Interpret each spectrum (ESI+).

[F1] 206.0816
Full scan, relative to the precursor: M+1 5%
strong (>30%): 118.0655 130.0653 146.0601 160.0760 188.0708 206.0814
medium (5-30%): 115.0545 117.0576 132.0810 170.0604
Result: [M+H]+, C11H11NO3, O=C(O)C(O)Cc1c[nH]c2ccccc12, Indolelactic acid [level 2]. Compound class: Organoheterocyclic compounds / Indoles and derivatives. It comes off at 5.4 min.
Peak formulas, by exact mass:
  m/z 206.0814 precursor
  m/z 188.0708 C11H10NO2+ (loss of H2O)
  m/z 170.0604 C11H8NO+ (loss of 2 H2O)
  m/z 160.0760 C10H10NO+ (loss of CH2O2)
  m/z 146.0601 C9H8NO+ (loss of C2H4O2)
  m/z 132.0810 C9H10N+ (loss of C2H2O3)
  m/z 130.0653 C9H8N+ indolylmethyl (quinolinium)
  m/z 118.0655 C8H8N+ (loss of C3H4O3)
  m/z 117.0576 C8H7N+•
  m/z 115.0545 C9H7+ (loss of C2H5NO3)

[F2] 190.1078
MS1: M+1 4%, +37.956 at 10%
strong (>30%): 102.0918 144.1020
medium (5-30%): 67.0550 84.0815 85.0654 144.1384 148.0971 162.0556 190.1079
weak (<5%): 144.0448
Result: Ion formula C8H16NO4+; adduct and structure open. It comes off at 5.5 min.
Peak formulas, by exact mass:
  m/z 190.1079 precursor
  m/z 148.0971 C6H14NO3+ (loss of C2H2O)
  m/z 144.1020 C7H14NO2+ (loss of CH2O2)
  m/z 102.0918 C5H12NO+ (loss of C3H4O3)
  m/z 85.0654 C5H9O+
  m/z 84.0815 C5H10N+
  m/z 67.0550 C5H7+

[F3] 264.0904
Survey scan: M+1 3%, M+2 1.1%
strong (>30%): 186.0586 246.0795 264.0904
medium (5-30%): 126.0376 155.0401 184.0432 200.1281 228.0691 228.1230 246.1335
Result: Ion C10H18NO5S+, likely [M+H]+ of C10H17NO5S; structure open. It comes off at 5.7 min.
Peak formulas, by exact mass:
  m/z 264.0904 precursor
  m/z 246.0795 C10H16NO4S+ (loss of H2O)
  m/z 228.0691 C10H14NO3S+ (loss of 2 H2O)
  m/z 200.1281 C10H18NO3+ (loss of O2S)
  m/z 186.0586 C8H12NO2S+ (loss of C2H6O3)
  m/z 184.0432 C8H10NO2S+ (loss of C2H8O3)
  m/z 155.0401 C7H9NOS+•
  m/z 126.0376 C6H8NS+

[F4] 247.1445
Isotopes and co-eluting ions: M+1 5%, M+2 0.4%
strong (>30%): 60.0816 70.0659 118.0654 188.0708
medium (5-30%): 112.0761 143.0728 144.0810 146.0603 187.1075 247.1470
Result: C14H19N2O2, [M]+: Hypaphorine or an isomer (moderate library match). C[N+](C)(C)C(Cc1c[nH]c2ccccc12)C(=O)O. (Organic acids and derivatives > Carboxylic acids and derivatives). It comes off at 5.7 min.
Peak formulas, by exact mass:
  m/z 247.1470 precursor
  m/z 188.0708 C11H10NO2+ (loss of C3H9N)
  m/z 146.0603 C9H8NO+
  m/z 144.0810 C10H10N+
  m/z 118.0654 C8H8N+
  m/z 60.0816 C3H10N+

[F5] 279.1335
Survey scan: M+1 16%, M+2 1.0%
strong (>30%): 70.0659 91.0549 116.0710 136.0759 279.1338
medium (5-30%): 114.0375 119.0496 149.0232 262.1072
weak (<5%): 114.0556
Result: tyrosyl-proline, C14H18N2O4, [M+H]+, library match (level 2). SMILES NC(Cc1ccc(O)cc1)C(=O)N1CCCC1C(=O)O. Belongs to Carboxylic acids and derivatives. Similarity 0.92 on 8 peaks. It comes off at 5.8 min.
Peak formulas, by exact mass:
  m/z 279.1338 precursor
  m/z 262.1072 C14H16NO4+ (loss of NH3)
  m/z 136.0759 C8H10NO+ tyrosine immonium
  m/z 119.0496 C8H7O+
  m/z 116.0710 C5H10NO2+
  m/z 114.0556 C5H8NO2+
  m/z 91.0549 C7H7+ benzyl/tropylium
  m/z 70.0659 C4H8N+ pyrrolinium (proline/pyrrolidine immonium)

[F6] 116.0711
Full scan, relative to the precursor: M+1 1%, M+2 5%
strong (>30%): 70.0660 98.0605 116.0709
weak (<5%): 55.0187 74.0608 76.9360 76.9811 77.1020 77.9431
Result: Ion formula C5H10NO2+; adduct and structure open. It comes off at 5.9 min.
Peak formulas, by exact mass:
  m/z 116.0709 precursor
  m/z 98.0605 C5H8NO+ (loss of H2O)
  m/z 74.0608 C3H8NO+ (loss of C2H2O)
  m/z 70.0660 C4H8N+ (loss of CH2O2)

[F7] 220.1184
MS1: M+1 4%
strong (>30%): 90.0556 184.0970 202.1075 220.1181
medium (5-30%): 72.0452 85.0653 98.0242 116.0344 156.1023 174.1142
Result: Putatively pantothenic acid (C9H17NO5, [M+H]+): O=C(O)CCNC(=O)C(O)C(C)(C)CO. (Organic oxygen compounds / Organooxygen compounds). It comes off at 5.9 min.
Peak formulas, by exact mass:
  m/z 220.1181 precursor
  m/z 202.1075 C9H16NO4+ (loss of H2O)
  m/z 184.0970 C9H14NO3+ (loss of 2 H2O)
  m/z 156.1023 C8H14NO2+ (loss of CH2O2 + H2O)
  m/z 116.0344 C4H6NO3+
  m/z 98.0242 C4H4NO2+
  m/z 90.0556 C3H8NO2+
  m/z 85.0653 C5H9O+
  m/z 72.0452 C3H6NO+

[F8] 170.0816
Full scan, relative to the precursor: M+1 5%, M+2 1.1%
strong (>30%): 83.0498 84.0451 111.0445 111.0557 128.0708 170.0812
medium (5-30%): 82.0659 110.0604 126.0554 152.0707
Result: Ion formula C8H12NO3+; adduct and structure open. It comes off at 6.1 min.
Peak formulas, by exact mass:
  m/z 170.0812 precursor
  m/z 152.0707 C8H10NO2+ (loss of H2O)
  m/z 128.0708 C6H10NO2+ (loss of C2H2O)
  m/z 126.0554 C6H8NO2+ (loss of C2H4O)
  m/z 111.0445 C6H7O2+ (loss of C2H5NO)
  m/z 110.0604 C6H8NO+ (loss of C2H4O2)
  m/z 84.0451 C4H6NO+ (loss of C4H6O2)
  m/z 83.0498 C5H7O+ (loss of C3H5NO2)
  m/z 82.0659 C5H8N+ (loss of C3H4O3)

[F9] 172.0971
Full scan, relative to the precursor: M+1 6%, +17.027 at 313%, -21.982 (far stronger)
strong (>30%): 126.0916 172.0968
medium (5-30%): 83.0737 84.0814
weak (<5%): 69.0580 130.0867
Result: Ion C8H14NO3+, likely [M+H]+ of C8H13NO3; structure open. It comes off at 6.1 min.
Peak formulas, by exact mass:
  m/z 172.0968 precursor
  m/z 130.0867 C6H12NO2+ (loss of C2H2O)
  m/z 126.0916 C7H12NO+ (loss of CH2O2)
  m/z 84.0814 C5H10N+ (loss of C3H4O3)

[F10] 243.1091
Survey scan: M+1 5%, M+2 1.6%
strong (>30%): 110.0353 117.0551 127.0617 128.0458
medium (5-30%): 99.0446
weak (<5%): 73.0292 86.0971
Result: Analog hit: Acadesine | N=C(O)c1ncn(C2OC(CO)C(O)C2O)c1N | [M+H]+ | delta -15.9949 | -O. 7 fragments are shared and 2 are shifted. That gives C9H14N4O4 ([M+H]+). Treat the relationship as a lead only. It comes off at 6.2 min.
Peak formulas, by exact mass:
  m/z 128.0458 C4H6N3O2+
  m/z 127.0617 C4H7N4O+
  m/z 117.0551 C5H9O3+
  m/z 110.0353 C4H4N3O+
  m/z 99.0446 C5H7O2+
  m/z 73.0292 C3H5O2+

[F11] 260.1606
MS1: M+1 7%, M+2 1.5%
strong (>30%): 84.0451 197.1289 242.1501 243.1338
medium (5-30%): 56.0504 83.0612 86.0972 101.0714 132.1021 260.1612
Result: Ion C11H22N3O4+, likely [M+H]+ of C11H21N3O4; structure open. Likely class: Carboxylic acids and derivatives. It comes off at 6.4 min.
Peak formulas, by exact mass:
  m/z 260.1612 precursor
  m/z 243.1338 C11H19N2O4+ (loss of NH3)
  m/z 242.1501 C11H20N3O3+ (loss of H2O)
  m/z 197.1289 C10H17N2O2+ (loss of CH5NO2)
  m/z 132.1021 C6H14NO2+
  m/z 101.0714 C4H9N2O+
  m/z 86.0972 C5H12N+
  m/z 84.0451 C4H6NO+
  m/z 83.0612 C4H7N2+
  m/z 56.0504 C3H6N+
Chance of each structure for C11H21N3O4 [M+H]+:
  Gln-Ile, CCC(C)C(NC(=O)C(N)CCC(N)=O)C(=O)O: 10%
  Gln-Leu, CC(C)CC(NC(=O)C(N)CCC(N)=O)C(=O)O: 6%
  not listed: 84%

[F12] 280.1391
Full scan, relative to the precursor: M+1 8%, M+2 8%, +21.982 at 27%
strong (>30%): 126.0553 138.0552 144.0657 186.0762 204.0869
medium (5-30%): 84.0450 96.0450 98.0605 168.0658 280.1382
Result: Ion C11H22NO7+, likely [M+H]+ of C11H21NO7; structure open. Likely class: Organooxygen compounds. It comes off at 6.5 min.
Peak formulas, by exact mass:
  m/z 280.1382 precursor
  m/z 204.0869 C8H14NO5+ (loss of C3H8O2)
  m/z 186.0762 C8H12NO4+ (loss of C3H10O3)
  m/z 168.0658 C8H10NO3+
  m/z 144.0657 C6H10NO3+
  m/z 138.0552 C7H8NO2+
  m/z 126.0553 C6H8NO2+
  m/z 98.0605 C5H8NO+
  m/z 96.0450 C5H6NO+
  m/z 84.0450 C4H6NO+
Chance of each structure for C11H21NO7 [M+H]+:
  CC(=O)NC1C(OCC(C)O)OC(CO)C(O)C1O (in silico): 13%
  CC(=O)NC1C(OC(C)CO)OC(CO)C(O)C1O (in silico): 6%
  not listed: 81%

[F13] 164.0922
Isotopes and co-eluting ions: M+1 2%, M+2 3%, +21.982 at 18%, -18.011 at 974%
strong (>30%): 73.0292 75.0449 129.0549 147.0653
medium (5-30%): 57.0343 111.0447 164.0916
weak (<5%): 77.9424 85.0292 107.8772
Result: Ion formula C6H14NO4+; adduct and structure open. It comes off at 6.5 min.
Peak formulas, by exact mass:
  m/z 164.0916 precursor
  m/z 147.0653 C6H11O4+ (loss of NH3)
  m/z 129.0549 C6H9O3+ (loss of H2O + NH3)
  m/z 111.0447 C6H7O2+ (loss of 2 H2O + NH3)
  m/z 85.0292 C4H5O2+ (loss of C2H9NO2)
  m/z 75.0449 C3H7O2+ (loss of C3H7NO2)
  m/z 73.0292 C3H5O2+ (loss of C3H9NO2)
  m/z 57.0343 C3H5O+

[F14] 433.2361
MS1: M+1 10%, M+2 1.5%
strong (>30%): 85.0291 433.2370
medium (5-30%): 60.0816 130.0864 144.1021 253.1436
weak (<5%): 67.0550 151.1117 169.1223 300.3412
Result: Ion C20H37N2O6S+, likely [M+H]+ of C20H36N2O6S; structure open. It comes off at 6.5 min.
Peak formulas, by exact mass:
  m/z 433.2370 precursor
  m/z 253.1436 C14H21O4+
  m/z 169.1223 C10H17O2+
  m/z 151.1117 C10H15O+
  m/z 144.1021 C7H14NO2+
  m/z 130.0864 C6H12NO2+
  m/z 85.0291 C4H5O2+
  m/z 67.0550 C5H7+
  m/z 60.0816 C3H10N+
Chance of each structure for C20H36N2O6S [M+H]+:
  CCCCCC=CC(CC(=O)OC(CC(=O)[O-])C[N+](C)(C)C)SCC(N)C(=O)O (in silico): 14%
  CCCCCC=CC(CC(=O)OC(CCC(=O)[O-])[N+](C)(C)C)SCC(N)C(=O)O (in silico): 3%
  not listed: 83%

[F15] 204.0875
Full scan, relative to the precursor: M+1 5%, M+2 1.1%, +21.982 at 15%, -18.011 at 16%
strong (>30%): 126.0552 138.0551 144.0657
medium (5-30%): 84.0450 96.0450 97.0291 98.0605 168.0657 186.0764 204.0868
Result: Ion formula C8H14NO5+; adduct and structure open. Likely class: Organooxygen compounds. It comes off at 6.6 min.
Peak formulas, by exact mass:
  m/z 204.0868 precursor
  m/z 186.0764 C8H12NO4+ (loss of H2O)
  m/z 168.0657 C8H10NO3+ (loss of 2 H2O)
  m/z 144.0657 C6H10NO3+ (loss of C2H4O2)
  m/z 138.0551 C7H8NO2+ (loss of CH6O3)
  m/z 126.0552 C6H8NO2+ (loss of C2H6O3)
  m/z 98.0605 C5H8NO+
  m/z 97.0291 C5H5O2+
  m/z 96.0450 C5H6NO+
  m/z 84.0450 C4H6NO+

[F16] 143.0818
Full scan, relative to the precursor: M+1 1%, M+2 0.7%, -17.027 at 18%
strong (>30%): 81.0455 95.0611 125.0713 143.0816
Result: Ion C6H11N2O2+, likely [M+H]+ of C6H10N2O2; structure open. It comes off at 6.7 min.
Peak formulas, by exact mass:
  m/z 143.0816 precursor
  m/z 125.0713 C6H9N2O+ (loss of H2O)
  m/z 95.0611 C5H7N2+ (loss of CH4O2)
  m/z 81.0455 C4H5N2+ (loss of C2H6O2)

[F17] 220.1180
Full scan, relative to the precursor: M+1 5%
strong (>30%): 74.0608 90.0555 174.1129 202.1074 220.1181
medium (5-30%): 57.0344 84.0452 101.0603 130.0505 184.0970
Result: Ion C9H18NO5+, likely [M+H]+ of C9H17NO5; structure open. Likely class: Carboxylic acids and derivatives. It comes off at 6.7 min.
Peak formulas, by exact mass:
  m/z 220.1181 precursor
  m/z 202.1074 C9H16NO4+ (loss of H2O)
  m/z 184.0970 C9H14NO3+ (loss of 2 H2O)
  m/z 174.1129 C8H16NO3+ (loss of CH2O2)
  m/z 130.0505 C5H8NO3+ (loss of C4H10O2)
  m/z 101.0603 C5H9O2+
  m/z 90.0555 C3H8NO2+
  m/z 84.0452 C4H6NO+
  m/z 74.0608 C3H8NO+
  m/z 57.0344 C3H5O+
Chance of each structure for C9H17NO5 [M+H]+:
  pantothenic acid, CC(C)(CO)C(O)C(=O)NCCC(=O)O: 30%
  2-[(2,4-dihydroxy-3,3-dimethylbutanoyl)amino]propanoic acid, CC(NC(=O)C(O)C(C)(C)CO)C(=O)O: 12%
  not listed: 58%

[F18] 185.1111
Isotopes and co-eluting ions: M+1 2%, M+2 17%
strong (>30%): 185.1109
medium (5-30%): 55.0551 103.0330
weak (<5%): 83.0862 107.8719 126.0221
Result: Ion C9H17N2S+, likely [M+H]+ of C9H16N2S; structure open. It comes off at 6.7 min.
Peak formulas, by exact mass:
  m/z 185.1109 precursor
  m/z 103.0330 C3H7N2S+ (loss of C6H10)
  m/z 83.0862 C6H11+
  m/z 55.0551 C4H7+

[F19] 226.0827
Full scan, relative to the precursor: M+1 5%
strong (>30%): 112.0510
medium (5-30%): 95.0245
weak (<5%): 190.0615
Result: Ion formula C9H12N3O4+; adduct and structure open. Likely class: Diazines. It comes off at 6.9 min.
Peak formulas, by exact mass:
  m/z 190.0615 C9H8N3O2+ (loss of 2 H2O)
  m/z 112.0510 C4H6N3O+
  m/z 95.0245 C4H3N2O+
Chance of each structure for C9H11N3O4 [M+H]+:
  3'-deoxy-3',4'-didehydro-cytidine, Nc1ccn(C2OC(CO)=CC2O)c(=O)n1: 16%
  Ancitabine, N=c1ccn2c(n1)OC1C(O)C(CO)OC12: 15%
  Nc1ccn(C2CC(O)C(C=O)O2)c(=O)n1: 11%
  not listed: 58%

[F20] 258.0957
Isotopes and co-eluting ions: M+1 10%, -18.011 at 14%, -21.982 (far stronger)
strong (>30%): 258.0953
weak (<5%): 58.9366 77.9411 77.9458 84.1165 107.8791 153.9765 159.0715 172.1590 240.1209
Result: Unassigned. It comes off at 7.0 min.

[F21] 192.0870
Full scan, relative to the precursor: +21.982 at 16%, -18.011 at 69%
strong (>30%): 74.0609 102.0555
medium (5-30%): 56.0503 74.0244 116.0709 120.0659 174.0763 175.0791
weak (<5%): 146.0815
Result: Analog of 3-hydroxybutyroyl homoserine (CC(O)CC(=O)NC(CCO)C(=O)O); mass difference -14.0157, -CH2. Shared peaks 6, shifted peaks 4. That gives C7H13NO5 ([M+H]+). Reads as one CH2 fewer (demethylated form or lower homolog). The scaffold is a hypothesis. It comes off at 7.0 min.
Peak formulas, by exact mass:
  m/z 174.0763 C7H12NO4+ (loss of H2O)
  m/z 146.0815 C6H12NO3+ (loss of CH2O2)
  m/z 120.0659 C4H10NO3+ (loss of C3H4O2)
  m/z 116.0709 C5H10NO2+ (loss of C2H4O3)
  m/z 102.0555 C4H8NO2+ (loss of C3H6O3)
  m/z 74.0609 C3H8NO+
  m/z 74.0244 C2H4NO2+
  m/z 56.0503 C3H6N+

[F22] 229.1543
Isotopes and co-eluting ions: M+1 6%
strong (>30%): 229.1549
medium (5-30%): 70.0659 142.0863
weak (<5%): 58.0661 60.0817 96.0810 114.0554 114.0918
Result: Ion formula C11H21N2O3+; adduct and structure open. Likely class: Carboxylic acids and derivatives. It comes off at 7.1 min.
Peak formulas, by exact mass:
  m/z 229.1549 precursor
  m/z 142.0863 C7H12NO2+ (loss of C4H9NO)
  m/z 114.0554 C5H8NO2+
  m/z 96.0810 C6H10N+
  m/z 70.0659 C4H8N+
  m/z 60.0817 C3H10N+
  m/z 58.0661 C3H8N+
Chance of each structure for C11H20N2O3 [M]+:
  Tmap, CC(C(=O)N1CCCC1C(=O)[O-])[N+](C)(C)C: 30%
  not listed: 70%

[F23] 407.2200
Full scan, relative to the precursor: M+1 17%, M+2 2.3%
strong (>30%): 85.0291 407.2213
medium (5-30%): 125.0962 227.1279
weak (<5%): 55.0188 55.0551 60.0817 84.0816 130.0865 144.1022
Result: Ion C18H35N2O6S+, likely [M+H]+ of C18H34N2O6S; structure open. It comes off at 7.1 min.
Peak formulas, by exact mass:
  m/z 407.2213 precursor
  m/z 227.1279 C12H19O4+
  m/z 144.1022 C7H14NO2+
  m/z 130.0865 C6H12NO2+
  m/z 125.0962 C8H13O+
  m/z 85.0291 C4H5O2+
  m/z 84.0816 C5H10N+
  m/z 60.0817 C3H10N+
  m/z 55.0551 C4H7+
  m/z 55.0188 C3H3O+
Chance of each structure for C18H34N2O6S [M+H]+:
  CCCCCC(CC(=O)OC(CC(=O)[O-])C[N+](C)(C)C)SCC(N)C(=O)O (in silico): 19%
  not listed: 81%

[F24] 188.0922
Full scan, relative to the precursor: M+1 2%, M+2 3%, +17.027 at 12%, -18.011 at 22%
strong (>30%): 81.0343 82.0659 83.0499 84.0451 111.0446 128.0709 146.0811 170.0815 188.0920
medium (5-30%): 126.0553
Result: Ion formula C8H14NO4+; adduct and structure open. Likely class: Organooxygen compounds. It comes off at 7.2 min.
Peak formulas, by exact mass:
  m/z 188.0920 precursor
  m/z 170.0815 C8H12NO3+ (loss of H2O)
  m/z 146.0811 C6H12NO3+ (loss of C2H2O)
  m/z 128.0709 C6H10NO2+ (loss of C2H4O2)
  m/z 126.0553 C6H8NO2+ (loss of C2H6O2)
  m/z 111.0446 C6H7O2+ (loss of C2H7NO2)
  m/z 84.0451 C4H6NO+
  m/z 83.0499 C5H7O+
  m/z 82.0659 C5H8N+
  m/z 81.0343 C5H5O+

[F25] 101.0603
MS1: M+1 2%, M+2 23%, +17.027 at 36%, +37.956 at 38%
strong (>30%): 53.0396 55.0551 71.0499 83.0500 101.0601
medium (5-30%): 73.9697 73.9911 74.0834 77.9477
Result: Ion formula C5H9O2+; adduct and structure open. It comes off at 7.3 min.
Peak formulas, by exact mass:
  m/z 101.0601 precursor
  m/z 83.0500 C5H7O+ (loss of H2O)
  m/z 71.0499 C4H7O+ (loss of CH2O)
  m/z 55.0551 C4H7+ (loss of CH2O2)
  m/z 53.0396 C4H5+ (loss of CH4O2)
Chance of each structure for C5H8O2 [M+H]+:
  5-valerolactone, O=C1CCCCO1: 11%
  Tiglic acid, CC=C(C)C(=O)O: 4%
  3-oxabicyclo[3.1.0]hexan-1-ol, OC12COCC1C2: 4%
  1-(hydroxymethyl)-2-methylcycloprop-2-en-1-ol, CC1=CC1(O)CO: 3%
  not listed: 78%

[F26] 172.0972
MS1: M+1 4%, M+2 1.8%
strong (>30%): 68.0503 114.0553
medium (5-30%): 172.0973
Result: Ion C8H14NO3+, likely [M+H]+ of C8H13NO3; structure open. Likely class: Carboxylic acids and derivatives. It comes off at 7.4 min.
Peak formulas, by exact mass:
  m/z 172.0973 precursor
  m/z 114.0553 C5H8NO2+ (loss of C3H6O)
  m/z 68.0503 C4H6N+
Chance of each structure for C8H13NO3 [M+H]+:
  CC(=O)CC1CCC(C(=O)O)N1 (in silico): 15%
  not listed: 85%

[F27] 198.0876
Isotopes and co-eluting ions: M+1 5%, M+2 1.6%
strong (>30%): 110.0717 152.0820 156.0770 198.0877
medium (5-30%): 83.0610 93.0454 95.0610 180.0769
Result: Neutral formula C8H11N3O3 ([M+H]+); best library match N-Acetylhistidine, SMILES CC(=O)NC(Cc1cnc[nH]1)C(=O)O. Compound class: Organic acids and derivatives / Carboxylic acids and derivatives. It comes off at 7.5 min.
Peak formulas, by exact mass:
  m/z 198.0877 precursor
  m/z 180.0769 C8H10N3O2+ (loss of H2O)
  m/z 156.0770 C6H10N3O2+ (loss of C2H2O)
  m/z 152.0820 C7H10N3O+ (loss of CH2O2)
  m/z 110.0717 C5H8N3+ histidine immonium
  m/z 95.0610 C5H7N2+
  m/z 93.0454 C5H5N2+
  m/z 83.0610 C4H7N2+

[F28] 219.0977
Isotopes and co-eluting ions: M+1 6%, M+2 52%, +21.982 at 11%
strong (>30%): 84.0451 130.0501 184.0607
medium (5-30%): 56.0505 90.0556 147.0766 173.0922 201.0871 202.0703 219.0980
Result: Ion C8H15N2O5+, likely [M+H]+ of C8H14N2O5; structure open. Likely class: Carboxylic acids and derivatives. It comes off at 7.5 min.
Peak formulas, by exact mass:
  m/z 219.0980 precursor
  m/z 202.0703 C8H12NO5+ (loss of NH3)
  m/z 201.0871 C8H13N2O4+ (loss of H2O)
  m/z 184.0607 C8H10NO4+ (loss of H2O + NH3)
  m/z 173.0922 C7H13N2O3+ (loss of CH2O2)
  m/z 147.0766 C5H11N2O3+ (loss of C3H4O2)
  m/z 130.0501 C5H8NO3+ (loss of C3H7NO2)
  m/z 90.0556 C3H8NO2+
  m/z 84.0451 C4H6NO+
  m/z 56.0505 C3H6N+
Chance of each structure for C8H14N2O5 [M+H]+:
  N-lactoylglutamine, CC(O)C(=O)NC(CCC(N)=O)C(=O)O: 49%
  not listed: 51%

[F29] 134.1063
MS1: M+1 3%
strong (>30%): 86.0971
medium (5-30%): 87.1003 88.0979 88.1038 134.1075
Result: Not annotated. It comes off at 7.5 min.

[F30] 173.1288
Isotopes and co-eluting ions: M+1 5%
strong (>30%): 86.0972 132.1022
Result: Ion formula C8H17N2O2+; adduct and structure open. Likely class: Carboxylic acids and derivatives. It comes off at 7.6 min.
Peak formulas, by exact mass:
  m/z 132.1022 C6H14NO2+ (loss of C2H3N)
  m/z 86.0972 C5H12N+ (loss of C3H5NO2)

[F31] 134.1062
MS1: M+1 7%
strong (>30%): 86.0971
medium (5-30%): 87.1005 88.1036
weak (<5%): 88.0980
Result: Not annotated. It comes off at 7.7 min.

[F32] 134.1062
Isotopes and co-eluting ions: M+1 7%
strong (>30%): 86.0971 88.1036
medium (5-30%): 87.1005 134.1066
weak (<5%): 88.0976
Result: No annotation. It comes off at 7.7 min.

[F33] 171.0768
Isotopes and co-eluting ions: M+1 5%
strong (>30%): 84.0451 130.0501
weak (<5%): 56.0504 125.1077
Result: Ion formula C7H11N2O3+; adduct and structure open. Likely class: Carboxylic acids and derivatives. It comes off at 7.8 min.
Peak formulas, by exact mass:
  m/z 130.0501 C5H8NO3+ (loss of C2H3N)
  m/z 84.0451 C4H6NO+ (loss of C3H5NO2)
  m/z 56.0504 C3H6N+

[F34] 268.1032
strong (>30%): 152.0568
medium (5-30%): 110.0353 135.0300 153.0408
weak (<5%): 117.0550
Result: C10H13N5O4, seen as [M+H]+. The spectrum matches 2'-Deoxyguanosine, Nc1nc2c(ncn2C2CC(O)C(CO)O2)c(=O)[nH]1 (MSI level 2). Belongs to Purine nucleosides. It comes off at 7.8 min.
Peak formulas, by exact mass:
  m/z 153.0408 C5H5N4O2+
  m/z 152.0568 C5H6N5O+ protonated guanine
  m/z 135.0300 C5H3N4O+
  m/z 117.0550 C5H9O3+
  m/z 110.0353 C4H4N3O+

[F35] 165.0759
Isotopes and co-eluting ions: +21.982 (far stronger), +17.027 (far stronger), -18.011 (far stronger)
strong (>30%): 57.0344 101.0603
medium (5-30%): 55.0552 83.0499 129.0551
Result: Ion formula C6H13O5+; adduct and structure open. It comes off at 7.9 min.
Peak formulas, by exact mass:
  m/z 129.0551 C6H9O3+ (loss of 2 H2O)
  m/z 101.0603 C5H9O2+ (loss of CH2O2 + H2O)
  m/z 83.0499 C5H7O+ (loss of CH6O4)
  m/z 57.0344 C3H5O+
  m/z 55.0552 C4H7+

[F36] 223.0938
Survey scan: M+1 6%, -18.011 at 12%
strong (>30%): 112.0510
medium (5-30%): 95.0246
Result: Ion formula C8H11N6O2+; adduct and structure open. Likely class: Diazines. It comes off at 8.0 min.
Peak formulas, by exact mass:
  m/z 112.0510 C4H6N3O+
  m/z 95.0246 C4H3N2O+

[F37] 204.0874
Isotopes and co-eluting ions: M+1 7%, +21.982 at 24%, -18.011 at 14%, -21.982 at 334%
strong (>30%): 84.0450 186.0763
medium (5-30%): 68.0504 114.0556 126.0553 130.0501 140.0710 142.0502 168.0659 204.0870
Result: Ion formula C8H14NO5+; adduct and structure open. Likely class: Carboxylic acids and derivatives. It comes off at 8.0 min.
Peak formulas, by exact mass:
  m/z 204.0870 precursor
  m/z 186.0763 C8H12NO4+ (loss of H2O)
  m/z 168.0659 C8H10NO3+ (loss of 2 H2O)
  m/z 142.0502 C6H8NO3+ (loss of C2H6O2)
  m/z 140.0710 C7H10NO2+ (loss of CH2O2 + H2O)
  m/z 130.0501 C5H8NO3+ (loss of C3H6O2)
  m/z 126.0553 C6H8NO2+ (loss of C2H6O3)
  m/z 114.0556 C5H8NO2+ (loss of C3H6O3)
  m/z 84.0450 C4H6NO+
  m/z 68.0504 C4H6N+

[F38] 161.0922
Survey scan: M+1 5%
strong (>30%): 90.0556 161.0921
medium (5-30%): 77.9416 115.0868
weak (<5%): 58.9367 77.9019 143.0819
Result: Ion formula C6H13N2O3+; adduct and structure open. Another ion of the same compound would help confirm this. It comes off at 8.1 min.
Peak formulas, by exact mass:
  m/z 161.0921 precursor
  m/z 115.0868 C5H11N2O+ (loss of CH2O2)
  m/z 90.0556 C3H8NO2+ (loss of C3H5NO)

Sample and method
Species: Homo sapiens
Acquired on: Thermo Q Exactive HF hybrid Orbitrap
Clinical group: peanut allergic
Time: infancy
Material: feces
This injection: chromatography: HILIC; SeQuant ZIC-pHILIC (150 x 2.1 mm,5um); allergic infant: Allergic infant
Study: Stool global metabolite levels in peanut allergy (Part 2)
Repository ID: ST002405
